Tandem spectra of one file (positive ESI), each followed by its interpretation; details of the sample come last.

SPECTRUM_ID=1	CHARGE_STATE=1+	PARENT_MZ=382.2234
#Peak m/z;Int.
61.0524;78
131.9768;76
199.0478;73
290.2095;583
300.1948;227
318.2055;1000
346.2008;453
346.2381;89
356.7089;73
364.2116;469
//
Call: Ion formula C20H32NO6+; adduct and structure open. tR 46.8 min.
Chance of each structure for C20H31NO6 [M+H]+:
- 16% O=C(O)CCCCCCCCCCNC(Cc1ccc(O)c(O)c1)C(=O)O (in silico)
- 84% other
Fragment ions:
- 290.2095 = C18H28NO2+ (loss of C2H4O4)
- 300.1948 = C19H26NO2+ (loss of CH6O4)
- 318.2055 = C19H28NO3+ (loss of CH2O2 + H2O)
- 346.2008 = C20H28NO4+ (loss of 2 H2O)
- 364.2116 = C20H30NO5+ (loss of H2O)

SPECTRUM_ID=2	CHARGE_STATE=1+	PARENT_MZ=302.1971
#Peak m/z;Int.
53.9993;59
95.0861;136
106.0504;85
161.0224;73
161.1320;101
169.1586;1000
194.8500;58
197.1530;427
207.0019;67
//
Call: Ion formula C15H28NO5+; adduct and structure open. Class: Carboxylic acids and derivatives. tR 46.9 min.
Fragment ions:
- 95.0861 = C7H11+
- 106.0504 = C3H8NO3+ (loss of C12H20O2)
- 161.1320 = C12H17+ (loss of C3H11NO5)
- 169.1586 = C11H21O+ (loss of C4H7NO4)
- 197.1530 = C12H21O2+ (loss of C3H7NO3)

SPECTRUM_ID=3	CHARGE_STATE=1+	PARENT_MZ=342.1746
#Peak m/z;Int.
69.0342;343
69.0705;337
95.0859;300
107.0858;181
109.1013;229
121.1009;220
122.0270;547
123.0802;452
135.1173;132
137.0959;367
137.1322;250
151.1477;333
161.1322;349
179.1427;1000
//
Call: Ion C17H28NO4S+, likely [M+H]+ of C17H27NO4S; structure open. Class: Carboxylic acids and derivatives. tR 48.5 min.
Fragment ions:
- 69.0342 = C4H5O+
- 69.0705 = C5H9+
- 95.0859 = C7H11+
- 107.0858 = C8H11+
- 109.1013 = C8H13+
- 121.1009 = C9H13+
- 122.0270 = C3H8NO2S+
- 123.0802 = C8H11O+
- 135.1173 = C10H15+
- 137.0959 = C9H13O+
- 137.1322 = C10H17+
- 151.1477 = C11H19+ (loss of C6H9NO4S)
- 161.1322 = C12H17+ (loss of C5H11NO4S)
- 179.1427 = C12H19O+ (loss of C5H9NO3S)

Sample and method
Sample origin: Streptomyces coelicolor
Instrument: Diones UltiMate 3000
Preparation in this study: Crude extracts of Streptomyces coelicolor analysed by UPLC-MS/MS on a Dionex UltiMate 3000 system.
Study: Streptomyces data August 2019
MassIVE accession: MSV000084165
